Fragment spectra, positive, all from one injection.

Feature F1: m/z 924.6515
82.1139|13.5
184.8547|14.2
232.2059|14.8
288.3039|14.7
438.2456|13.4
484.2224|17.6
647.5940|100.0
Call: Main product ions: 647.5940 C42H79O4+, 484.2224 C27H35NO5P+, 232.2059 C16H26N+. phosphatidylinositol; PI 39:1; C48H91O13P; [M+NH4]+.

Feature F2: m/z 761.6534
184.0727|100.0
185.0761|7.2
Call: Lipid SM 38:0;O2 (C43H89N2O6P, [M+H]+); chains and positions are not fixed.

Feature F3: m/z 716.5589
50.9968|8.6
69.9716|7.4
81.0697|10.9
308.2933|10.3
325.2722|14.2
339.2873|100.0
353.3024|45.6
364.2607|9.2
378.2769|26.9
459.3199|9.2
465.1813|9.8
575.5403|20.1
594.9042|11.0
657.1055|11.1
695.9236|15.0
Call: C40H79NO7P+; most likely C40H78NO7P as [M+H]+. No structure assigned.

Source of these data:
Species: Homo sapiens
Mass spectrometer: Thermo Q Exactive Orbitrap
Genotype: THEM6 overexpression
Strain: CWR22res
Material: prostate cancer cells
Extract: butanol-methanol 1:1
Run details: condition: CWR22res_T6_OE; chromatography: Reversed phase; Acquity CSH C18 (100 x 2.1mm, 1.7um)
Data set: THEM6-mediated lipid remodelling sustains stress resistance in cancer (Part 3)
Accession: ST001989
